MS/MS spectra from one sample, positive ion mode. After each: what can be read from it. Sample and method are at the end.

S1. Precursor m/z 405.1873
137.0443, 10; 313.1399, 9 = C19H21O4+ loss of C3H8O3; 327.1558, 16 = C20H23O4+ loss of C2H6O3; 345.1660, 12 = C20H25O5+ loss of C2H4O2; 355.1501, 10 = C21H23O5+ loss of CH6O2; 359.1811, 10 = C21H27O5+ loss of CH2O2; 373.1609, 13 = C21H25O6+ loss of CH4O; 387.1763, 17 = C22H27O6+ loss of H2O; 387.2120, 9; 405.1851, 100 = C22H29O7+ (precursor)
Annotation?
Ion formula C22H29O7+; adduct and structure open. Elutes at 431 s.

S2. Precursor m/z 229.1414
123.1156, 7 = C9H15+; 133.0998, 100 = C10H13+ loss of C2H8O4; 143.0840, 8 = C11H11+ loss of CH10O4; 151.1101, 55 = C10H15O+ loss of C2H6O3; 161.0944, 32 = C11H13O+ loss of CH8O3; 169.1206, 6 = C10H17O2+ loss of C2H4O2; 179.1048, 35 = C11H15O2+ loss of CH6O2; 197.1151, 9 = C11H17O3+ loss of CH4O; 211.1306, 9 = C12H19O3+ loss of H2O; 215.1255, 71 = C11H19O4+ loss of CH2
Annotation?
Ion C12H21O4+, likely [M+H]+ of C12H20O4; structure open. Elutes at 420 s.

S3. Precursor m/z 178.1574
120.0795, 3 = C8H10N+ loss of C4H10; 133.0998, 16 = C10H13+ loss of C2H7N; 134.0950, 2 = C9H12N+ loss of C3H8; 136.1107, 2 = C9H14N+ loss of C3H6; 137.0775, 2; 137.0947, 1; 148.1105, 1 = C10H14N+ loss of C2H6; 162.1260, 14 = C11H16N+ loss of CH4; 176.1415, 9; 178.1571, 100 = C12H20N+ (precursor)
What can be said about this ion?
Ion C12H20N+, likely [M+H]+ of C12H19N; structure open. Elutes at 434 s.
Possible structures for C12H19N [M+H]+ (probability): 2,6-Diisopropylaniline, CC(C)c1cccc(C(C)C)c1N: 0.31 | not listed: 0.69

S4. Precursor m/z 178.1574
120.0796, 3 = C8H10N+ loss of C4H10; 133.0998, 17 = C10H13+ loss of C2H7N; 134.0950, 2 = C9H12N+ loss of C3H8; 136.1107, 2 = C9H14N+ loss of C3H6; 137.0776, 2; 148.1105, 1 = C10H14N+ loss of C2H6; 162.1260, 15 = C11H16N+ loss of CH4; 176.1416, 8; 178.1571, 100 = C12H20N+ (precursor)
Which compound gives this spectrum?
Ion C12H20N+, likely [M+H]+ of C12H19N; structure open. Elutes at 426 s.
Possible structures for C12H19N [M+H]+ (probability): 2,6-Diisopropylaniline, CC(C)c1cccc(C(C)C)c1N: 0.31 | not listed: 0.69

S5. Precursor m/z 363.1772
243.1352, 14 = C16H19O2+; 257.1509, 12 = C17H21O2+; 271.1302, 12 = C17H19O3+ loss of C3H8O3; 285.1456, 20 = C18H21O3+ loss of C2H6O3; 299.1613, 14 = C19H23O3+ loss of CH2O2 + H2O; 303.1558, 16 = C18H23O4+ loss of C2H4O2; 317.1711, 14 = C19H25O4+ loss of CH2O2; 331.1501, 16 = C19H23O5+ loss of CH4O; 345.1659, 22 = C20H25O5+ loss of H2O; 363.1751, 100 = C20H27O6+ (precursor)
Best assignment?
Ion formula C20H27O6+; adduct and structure open. Elutes at 421 s.

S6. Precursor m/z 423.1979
219.1719, 24 = C15H23O+; 285.1455, 21 = C18H21O3+; 313.1399, 20 = C19H21O4+; 327.1556, 23 = C20H23O4+ loss of C2H8O4; 331.1497, 18 = C19H23O5+ loss of C3H8O3; 345.1658, 28 = C20H25O5+ loss of C2H6O3; 373.1609, 24 = C21H25O6+ loss of CH6O2; 391.1710, 29 = C21H27O7+ loss of CH4O; 405.1869, 25 = C22H29O7+ loss of H2O; 423.1954, 100 = C22H31O8+ (precursor)
Annotation?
Ion C22H31O8+, likely [M+H]+ of C22H30O8; structure open. Elutes at 435 s.

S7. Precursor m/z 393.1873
255.1350, 7 = C17H19O2+; 283.1300, 7 = C18H19O3+; 297.1453, 7 = C19H21O3+ loss of C2H8O4; 301.1400, 9 = C18H21O4+ loss of C3H8O3; 315.1556, 12 = C19H23O4+ loss of C2H6O3; 333.1657, 8 = C19H25O5+ loss of C2H4O2; 343.1503, 10 = C20H23O5+ loss of CH6O2; 361.1600, 11 = C20H25O6+ loss of CH4O; 375.1760, 12 = C21H27O6+ loss of H2O; 393.1848, 100 = C21H29O7+ (precursor)
What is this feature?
Ion formula C21H29O7+; adduct and structure open. Elutes at 419 s.

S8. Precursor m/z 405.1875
137.0444, 15; 267.1352, 12 = C18H19O2+; 309.1454, 13 = C20H21O3+ loss of C2H8O4; 327.1556, 23 = C20H23O4+ loss of C2H6O3; 345.1660, 17 = C20H25O5+ loss of C2H4O2; 355.1508, 13 = C21H23O5+ loss of CH6O2; 359.1815, 13 = C21H27O5+ loss of CH2O2; 373.1601, 17 = C21H25O6+ loss of CH4O; 387.1764, 23 = C22H27O6+ loss of H2O; 405.1851, 100 = C22H29O7+ (precursor)
Which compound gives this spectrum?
Ion formula C22H29O7+; adduct and structure open. Elutes at 417 s.

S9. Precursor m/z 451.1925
313.1397, 9 = C19H21O4+; 341.1345, 10 = C20H21O5+; 359.1450, 10 = C20H23O6+ loss of C3H8O3; 373.1606, 12 = C21H25O6+ loss of C2H6O3; 391.1714, 8 = C21H27O7+ loss of C2H4O2; 401.1555, 11 = C22H25O7+ loss of CH6O2; 419.1657, 15 = C22H27O8+ loss of CH4O; 433.1812, 14 = C23H29O8+ loss of H2O; 433.2181, 10; 451.1898, 100 = C23H31O9+ (precursor)
What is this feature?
Ion C23H31O9+, likely [M+H]+ of C23H30O9; structure open. Elutes at 421 s.

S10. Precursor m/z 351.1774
231.0992, 13 = C14H15O3+; 231.1356, 12 = C15H19O2+; 245.1512, 12 = C16H21O2+; 259.1303, 14 = C16H19O3+ loss of C3H8O3; 273.1456, 22 = C17H21O3+ loss of C2H6O3; 291.1561, 15 = C17H23O4+ loss of C2H4O2; 301.1407, 16 = C18H21O4+ loss of CH6O2; 319.1503, 18 = C18H23O5+ loss of CH4O; 333.1661, 20 = C19H25O5+ loss of H2O; 351.1749, 100 = C19H27O6+ (precursor)
What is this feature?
Ion C19H27O6+, likely [M+H]+ of C19H26O6; structure open. Elutes at 436 s.

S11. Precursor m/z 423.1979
313.1401, 20 = C19H21O4+; 327.1556, 24 = C20H23O4+ loss of C2H8O4; 345.1297, 19 = C19H21O6+ loss of C3H10O2; 345.1654, 29 = C20H25O5+ loss of C2H6O3; 363.1763, 18 = C20H27O6+ loss of C2H4O2; 373.1607, 26 = C21H25O6+ loss of CH6O2; 391.1349, 21; 391.1712, 26 = C21H27O7+ loss of CH4O; 405.1872, 28 = C22H29O7+ loss of H2O; 423.1953, 100 = C22H31O8+ (precursor)
Identity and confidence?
Ion C22H31O8+, likely [M+H]+ of C22H30O8; structure open. Elutes at 418 s.

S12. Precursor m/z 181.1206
121.0636, 4 = C8H9O+ loss of C3H8O; 121.1000, 12 = C9H13+ loss of C2H4O2; 123.0792, 3 = C8H11O+ loss of C3H6O; 125.0584, 2 = C7H9O2+ loss of C4H8; 135.1154, 30 = C10H15+ loss of CH2O2; 139.0739, 6 = C8H11O2+ loss of C3H6; 139.9864, 8; 145.0997, 8 = C11H13+ loss of 2 H2O; 163.1100, 24 = C11H15O+ loss of H2O; 181.1203, 100 = C11H17O2+ (precursor)
Identity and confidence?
Ion formula C11H17O2+; adduct and structure open. Elutes at 425 s.
Possible structures for C11H16O2 [M+H]+ (probability): Dihydroactinidiolide, CC1(C)CCCC2(C)OC(=O)C=C12: 0.23 | 4,4-dimethyl-2-(2-oxopropyl)cyclohex-2-en-1-one, CC(=O)CC1=CC(C)(C)CCC1=O: 0.03 | not listed: 0.74

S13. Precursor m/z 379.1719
241.1197, 17 = C16H17O2+; 273.1457, 16 = C17H21O3+; 287.1248, 16 = C17H19O4+ loss of C3H8O3; 301.1402, 25 = C18H21O4+ loss of C2H6O3; 319.1505, 19 = C18H23O5+ loss of C2H4O2; 329.1351, 17 = C19H21O5+ loss of CH6O2; 347.1448, 23 = C19H23O6+ loss of CH4O; 361.1612, 21 = C20H25O6+ loss of H2O; 361.1975, 18; 379.1697, 100 = C20H27O7+ (precursor)
Annotation?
Ion formula C20H27O7+; adduct and structure open. Elutes at 426 s.

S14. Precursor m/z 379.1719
241.1199, 15 = C16H17O2+; 259.1299, 16 = C16H19O3+; 287.1247, 18 = C17H19O4+ loss of C3H8O3; 301.1402, 25 = C18H21O4+ loss of C2H6O3; 319.1498, 19 = C18H23O5+ loss of C2H4O2; 329.1350, 18 = C19H21O5+ loss of CH6O2; 333.1661, 14 = C19H25O5+ loss of CH2O2; 347.1447, 21 = C19H23O6+ loss of CH4O; 361.1606, 20 = C20H25O6+ loss of H2O; 379.1698, 100 = C20H27O7+ (precursor)
Which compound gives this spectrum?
Ion formula C20H27O7+; adduct and structure open. Elutes at 419 s.

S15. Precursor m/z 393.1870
241.1195, 10 = C16H17O2+; 255.1354, 11 = C17H19O2+; 283.1298, 10 = C18H19O3+; 301.1399, 11 = C18H21O4+ loss of C3H8O3; 315.1555, 17 = C19H23O4+ loss of C2H6O3; 333.1653, 10 = C19H25O5+ loss of C2H4O2; 343.1505, 13 = C20H23O5+ loss of CH6O2; 361.1601, 14 = C20H25O6+ loss of CH4O; 375.1758, 15 = C21H27O6+ loss of H2O; 393.1849, 100 = C21H29O7+ (precursor)
What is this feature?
Ion C21H29O7+, likely [M+H]+ of C21H28O7; structure open. Elutes at 436 s.

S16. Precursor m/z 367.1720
215.1044, 18 = C14H15O2+; 229.1199, 25 = C15H17O2+; 257.1148, 22 = C16H17O3+; 275.1248, 23 = C16H19O4+ loss of C3H8O3; 289.1403, 30 = C17H21O4+ loss of C2H6O3; 307.1499, 23 = C17H23O5+ loss of C2H4O2; 317.1352, 24 = C18H21O5+ loss of CH6O2; 335.1453, 29 = C18H23O6+ loss of CH4O; 349.1595, 20; 367.1698, 100 = C19H27O7+ (precursor)
What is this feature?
Ion C19H27O7+, likely [M+H]+ of C19H26O7; structure open. Elutes at 437 s.

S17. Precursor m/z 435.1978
297.1458, 8 = C19H21O3+; 329.1714, 8 = C20H25O4+; 343.1506, 9 = C20H23O5+ loss of C3H8O3; 357.1661, 15 = C21H25O5+ loss of C2H6O3; 371.1819, 8 = C22H27O5+ loss of CH2O2 + H2O; 385.1607, 12 = C22H25O6+ loss of CH6O2; 389.1918, 8 = C22H29O6+ loss of CH2O2; 403.1711, 16 = C22H27O7+ loss of CH4O; 417.1869, 17 = C23H29O7+ loss of H2O; 435.1951, 100 = C23H31O8+ (precursor)
What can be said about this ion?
Ion formula C23H31O8+; adduct and structure open. Elutes at 424 s.

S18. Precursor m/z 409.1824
271.1302, 18 = C17H19O3+; 299.1246, 20 = C18H19O4+; 313.1406, 15 = C19H21O4+ loss of C2H8O4; 317.1348, 17 = C18H21O5+ loss of C3H8O3; 331.1502, 26 = C19H23O5+ loss of C2H6O3; 349.1602, 14 = C19H25O6+ loss of C2H4O2; 359.1452, 21 = C20H23O6+ loss of CH6O2; 377.1558, 24 = C20H25O7+ loss of CH4O; 391.1708, 20 = C21H27O7+ loss of H2O; 409.1798, 100 = C21H29O8+ (precursor)
Best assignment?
Ion C21H29O8+, likely [M+H]+ of C21H28O8; structure open. Elutes at 432 s.

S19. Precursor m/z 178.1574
120.0796, 3 = C8H10N+ loss of C4H10; 133.0998, 17 = C10H13+ loss of C2H7N; 134.0950, 2 = C9H12N+ loss of C3H8; 136.1107, 2 = C9H14N+ loss of C3H6; 137.0775, 1; 148.1105, 1 = C10H14N+ loss of C2H6; 149.1184, 1; 162.1260, 15 = C11H16N+ loss of CH4; 176.1415, 9; 178.1571, 100 = C12H20N+ (precursor)
Identity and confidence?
Ion C12H20N+, likely [M+H]+ of C12H19N; structure open. Elutes at 420 s.
Possible structures for C12H19N [M+H]+ (probability): 2,6-Diisopropylaniline, CC(C)c1cccc(C(C)C)c1N: 0.31 | not listed: 0.69

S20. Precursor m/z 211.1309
123.0791, 26 = C8H11O+ loss of C4H8O2; 127.0740, 62 = C7H11O2+ loss of C5H8O; 133.0997, 100 = C10H13+ loss of C2H6O3; 137.0946, 57 = C9H13O+ loss of C3H6O2; 151.1101, 97 = C10H15O+ loss of C2H4O2; 161.0943, 37 = C11H13O+ loss of CH6O2; 165.1256, 29 = C11H17O+ loss of CH2O2; 179.1047, 75 = C11H15O2+ loss of CH4O; 193.1201, 40 = C12H17O2+ loss of H2O; 211.1305, 31 = C12H19O3+ (precursor)
What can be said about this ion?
Ion formula C12H19O3+; adduct and structure open. Elutes at 418 s.

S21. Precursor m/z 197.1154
123.0791, 19 = C8H11O+ loss of C3H6O2; 123.1154, 8 = C9H15+ loss of C2H2O3; 133.0998, 100 = C10H13+ loss of CH2O2 + H2O; 137.0947, 35 = C9H13O+ loss of C2H4O2; 151.1101, 44 = C10H15O+ loss of CH2O2; 161.0943, 29 = C11H13O+ loss of 2 H2O; 165.0892, 15 = C10H13O2+ loss of CH4O; 169.1204, 22 = C10H17O2+ loss of CO; 179.1048, 27 = C11H15O2+ loss of H2O; 197.1150, 38 = C11H17O3+ (precursor)
What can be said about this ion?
Ion C11H17O3+, likely [M+H]+ of C11H16O3; structure open. Elutes at 416 s.
Possible structures for C11H16O3 [M+H]+ (probability): Loliolide, CC1(C)CC(O)CC2(C)OC(=O)C=C12: 0.14 | 1-oxacyclododec-9-ene-2,12-dione, O=C1CC=CCCCCCCC(=O)O1: 0.06 | not listed: 0.80

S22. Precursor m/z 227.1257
121.1000, 8 = C9H13+; 131.0842, 7 = C10H11+ loss of C2H8O4; 139.1103, 26 = C9H15O+ loss of C3H4O3; 149.0945, 20 = C10H13O+ loss of C2H6O3; 167.1048, 100 = C10H15O2+ loss of C2H4O2; 177.0891, 6 = C11H13O2+ loss of CH6O2; 195.0994, 12 = C11H15O3+ loss of CH4O; 213.1098, 10 = C11H17O4+ loss of CH2
Identity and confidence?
Ion formula C12H19O4+; adduct and structure open. Elutes at 429 s.

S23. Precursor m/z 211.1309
123.0792, 5 = C8H11O+ loss of C4H8O2; 123.1156, 6 = C9H15+ loss of C3H4O3; 133.0998, 34 = C10H13+ loss of C2H6O3; 137.0947, 15 = C9H13O+ loss of C3H6O2; 151.1101, 100 = C10H15O+ loss of C2H4O2; 161.0943, 20 = C11H13O+ loss of CH6O2; 179.1047, 26 = C11H15O2+ loss of CH4O; 193.1202, 8 = C12H17O2+ loss of H2O; 211.1306, 37 = C12H19O3+ (precursor)
What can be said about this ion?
Ion formula C12H19O3+; adduct and structure open. Elutes at 425 s.

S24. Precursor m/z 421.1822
283.1299, 10 = C18H19O3+; 329.1348, 8 = C19H21O5+ loss of C3H8O3; 343.1504, 12 = C20H23O5+ loss of C2H6O3; 361.1604, 10 = C20H25O6+ loss of C2H4O2; 371.1447, 10 = C21H23O6+ loss of CH6O2; 371.1811, 8; 389.1555, 12 = C21H25O7+ loss of CH4O; 403.1714, 13 = C22H27O7+ loss of H2O; 403.2074, 11; 421.1794, 100 = C22H29O8+ (precursor)
Which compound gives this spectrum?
Ion formula C22H29O8+; adduct and structure open. Elutes at 428 s.

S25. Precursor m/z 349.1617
229.1199, 19 = C15H17O2+; 243.1353, 24 = C16H19O2+; 257.1145, 15 = C16H17O3+ loss of C3H8O3; 271.1299, 25 = C17H19O3+ loss of C2H6O3; 289.1402, 24 = C17H21O4+ loss of C2H4O2; 303.1557, 19 = C18H23O4+ loss of CH2O2; 317.1346, 22 = C18H21O5+ loss of CH4O; 331.1508, 22 = C19H23O5+ loss of H2O; 331.1865, 18; 349.1589, 100 = C19H25O6+ (precursor)
What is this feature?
Ion formula C19H25O6+; adduct and structure open. Elutes at 418 s.

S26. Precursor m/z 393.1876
255.1352, 19 = C17H19O2+; 269.1510, 15 = C18H21O2+; 297.1456, 15 = C19H21O3+ loss of C2H8O4; 301.1402, 18 = C18H21O4+ loss of C3H8O3; 315.1556, 29 = C19H23O4+ loss of C2H6O3; 333.1660, 20 = C19H25O5+ loss of C2H4O2; 343.1505, 24 = C20H23O5+ loss of CH6O2; 361.1606, 27 = C20H25O6+ loss of CH4O; 375.1760, 25 = C21H27O6+ loss of H2O; 393.1850, 100 = C21H29O7+ (precursor)
Which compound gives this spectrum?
Ion C21H29O7+, likely [M+H]+ of C21H28O7; structure open. Elutes at 430 s.

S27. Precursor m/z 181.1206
121.0636, 2 = C8H9O+ loss of C3H8O; 121.1000, 10 = C9H13+ loss of C2H4O2; 123.0792, 2 = C8H11O+ loss of C3H6O; 125.0585, 2 = C7H9O2+ loss of C4H8; 135.1154, 28 = C10H15+ loss of CH2O2; 139.0739, 5 = C8H11O2+ loss of C3H6; 145.0997, 9 = C11H13+ loss of 2 H2O; 153.1257, 2 = C10H17O+ loss of CO; 163.1100, 23 = C11H15O+ loss of H2O; 181.1203, 100 = C11H17O2+ (precursor)
Which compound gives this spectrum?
Ion formula C11H17O2+; adduct and structure open. Elutes at 419 s.
Possible structures for C11H16O2 [M+H]+ (probability): Dihydroactinidiolide, CC1(C)CCCC2(C)OC(=O)C=C12: 0.23 | 4,4-dimethyl-2-(2-oxopropyl)cyclohex-2-en-1-one, CC(=O)CC1=CC(C)(C)CCC1=O: 0.03 | not listed: 0.74

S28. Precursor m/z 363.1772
243.1355, 18 = C16H19O2+; 257.1506, 17 = C17H21O2+; 271.1304, 17 = C17H19O3+ loss of C3H8O3; 285.1454, 28 = C18H21O3+ loss of C2H6O3; 299.1611, 20 = C19H23O3+ loss of CH2O2 + H2O; 303.1557, 26 = C18H23O4+ loss of C2H4O2; 317.1713, 23 = C19H25O4+ loss of CH2O2; 331.1497, 20 = C19H23O5+ loss of CH4O; 345.1661, 27 = C20H25O5+ loss of H2O; 363.1751, 100 = C20H27O6+ (precursor)
Identity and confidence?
Ion formula C20H27O6+; adduct and structure open. Elutes at 435 s.

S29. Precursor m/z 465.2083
355.1508, 14 = C21H23O5+; 369.1649, 13 = C22H25O5+ loss of C2H8O4; 387.1765, 15 = C22H27O6+ loss of C2H6O3; 415.1714, 18 = C23H27O7+ loss of CH6O2; 429.1861, 13 = C24H29O7+ loss of 2 H2O; 433.1446, 13; 433.1814, 20 = C23H29O8+ loss of CH4O; 447.1970, 25 = C24H31O8+ loss of H2O; 447.2337, 12; 465.2053, 100 = C24H33O9+ (precursor)
Best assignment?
Ion C24H33O9+, likely [M+H]+ of C24H32O9; structure open. Elutes at 416 s.

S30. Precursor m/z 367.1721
215.1042, 23 = C14H15O2+; 229.1198, 25 = C15H17O2+; 257.1146, 24 = C16H17O3+; 275.1248, 29 = C16H19O4+ loss of C3H8O3; 289.1403, 32 = C17H21O4+ loss of C2H6O3; 307.1495, 25; 317.1351, 22 = C18H21O5+ loss of CH6O2; 335.1446, 33 = C18H23O6+ loss of CH4O; 349.1602, 22 = C19H25O6+ loss of H2O; 367.1696, 100 = C19H27O7+ (precursor)
Identity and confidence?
Ion C19H27O7+, likely [M+H]+ of C19H26O7; structure open. Elutes at 428 s.

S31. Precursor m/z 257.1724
123.0791, 17 = C8H11O+; 133.0998, 20 = C10H13+; 147.1153, 39 = C11H15+; 157.0995, 19 = C12H13+; 175.1098, 33 = C12H15O+ loss of C2H10O3; 175.1463, 25 = C13H19+ loss of CH6O4; 185.1304, 17 = C14H17+ loss of H8O4; 193.1202, 40 = C12H17O2+ loss of C2H8O2; 221.1512, 100 = C14H21O2+ loss of 2 H2O; 239.1615, 48 = C14H23O3+ loss of H2O
Identity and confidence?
Ion formula C14H25O4+; adduct and structure open. Elutes at 427 s.

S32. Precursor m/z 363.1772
243.1350, 20 = C16H19O2+; 257.1507, 21 = C17H21O2+; 285.1451, 34 = C18H21O3+ loss of C2H6O3; 299.1606, 20 = C19H23O3+ loss of CH2O2 + H2O; 303.1553, 28 = C18H23O4+ loss of C2H4O2; 313.1396, 20 = C19H21O4+ loss of CH6O2; 317.1711, 22 = C19H25O4+ loss of CH2O2; 331.1499, 23 = C19H23O5+ loss of CH4O; 345.1656, 35 = C20H25O5+ loss of H2O; 363.1749, 100 = C20H27O6+ (precursor)
Identity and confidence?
Ion C20H27O6+, likely [M+H]+ of C20H26O6; structure open. Elutes at 428 s.

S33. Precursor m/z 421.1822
283.1296, 8 = C18H19O3+; 315.1553, 8 = C19H23O4+; 329.1347, 9 = C19H21O5+ loss of C3H8O3; 343.1503, 15 = C20H23O5+ loss of C2H6O3; 361.1602, 11 = C20H25O6+ loss of C2H4O2; 371.1450, 11 = C21H23O6+ loss of CH6O2; 389.1557, 15 = C21H25O7+ loss of CH4O; 403.1711, 14 = C22H27O7+ loss of H2O; 403.2075, 9; 421.1797, 100 = C22H29O8+ (precursor)
What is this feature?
Ion formula C22H29O8+; adduct and structure open. Elutes at 421 s.

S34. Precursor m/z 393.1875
255.1351, 15 = C17H19O2+; 283.1299, 14 = C18H19O3+; 297.1454, 14 = C19H21O3+ loss of C2H8O4; 301.1404, 18 = C18H21O4+ loss of C3H8O3; 315.1556, 24 = C19H23O4+ loss of C2H6O3; 333.1660, 18 = C19H25O5+ loss of C2H4O2; 343.1501, 19 = C20H23O5+ loss of CH6O2; 361.1603, 23 = C20H25O6+ loss of CH4O; 375.1762, 25 = C21H27O6+ loss of H2O; 393.1851, 100 = C21H29O7+ (precursor)
What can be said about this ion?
Ion formula C21H29O7+; adduct and structure open. Elutes at 425 s.

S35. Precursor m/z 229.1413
123.1155, 22 = C9H15+; 133.0997, 95 = C10H13+ loss of C2H8O4; 137.0946, 20 = C9H13O+ loss of C3H8O3; 151.1101, 100 = C10H15O+ loss of C2H6O3; 161.0943, 39 = C11H13O+ loss of CH8O3; 179.1047, 50 = C11H15O2+ loss of CH6O2; 197.1150, 18 = C11H17O3+ loss of CH4O; 211.1305, 48 = C12H19O3+ loss of H2O; 215.1254, 57 = C11H19O4+ loss of CH2; 229.1402, 15 = C12H21O4+ (precursor)
What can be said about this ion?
Ion C12H21O4+, likely [M+H]+ of C12H20O4; structure open. Elutes at 427 s.

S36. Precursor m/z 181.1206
121.0636, 8 = C8H9O+ loss of C3H8O; 121.0999, 50 = C9H13+ loss of C2H4O2; 123.0791, 6 = C8H11O+ loss of C3H6O; 125.0584, 6 = C7H9O2+ loss of C4H8; 135.1154, 36 = C10H15+ loss of CH2O2; 139.0739, 8 = C8H11O2+ loss of C3H6; 139.9864, 19; 145.0997, 11 = C11H13+ loss of 2 H2O; 163.1100, 28 = C11H15O+ loss of H2O; 181.1203, 100 = C11H17O2+ (precursor)
Annotation?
Ion formula C11H17O2+; adduct and structure open. Elutes at 434 s.

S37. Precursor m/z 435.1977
311.1612, 8 = C20H23O3+; 325.1407, 9 = C20H21O4+; 339.1556, 9 = C21H23O4+ loss of C2H8O4; 343.1506, 10 = C20H23O5+ loss of C3H8O3; 357.1658, 16 = C21H25O5+ loss of C2H6O3; 375.1759, 12 = C21H27O6+ loss of C2H4O2; 385.1603, 11 = C22H25O6+ loss of CH6O2; 403.1711, 15 = C22H27O7+ loss of CH4O; 417.1866, 17 = C23H29O7+ loss of H2O; 435.1952, 100 = C23H31O8+ (precursor)
What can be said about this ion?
Ion C23H31O8+, likely [M+H]+ of C23H30O8; structure open. Elutes at 431 s.

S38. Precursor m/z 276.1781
131.0842, 4 = C10H11+; 139.1103, 7 = C9H15O+; 149.0945, 19 = C10H13O+; 167.1049, 100 = C10H15O2+; 177.0891, 8 = C11H13O2+ loss of C2H13NO3; 181.1204, 7 = C11H17O2+ loss of C2H9NO3; 195.0995, 38 = C11H15O3+ loss of C2H11NO2; 213.1099, 46 = C11H17O4+ loss of C2H9NO; 227.1254, 31 = C12H19O4+ loss of CH7NO
Annotation?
Ion formula C13H26NO5+; adduct and structure open. Elutes at 429 s.

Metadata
Listed for the study as a whole: Synechococcus, environmental samples
MS platform: Orbitrap Fusion
Preparation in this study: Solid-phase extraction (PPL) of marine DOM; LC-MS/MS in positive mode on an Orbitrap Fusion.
Material: algal extract diluted in marine DOM
Method: positive mode MS2, Orbitrap Fusion
Data set: DOM Interlab-LCMS 2021 - lab20
Repository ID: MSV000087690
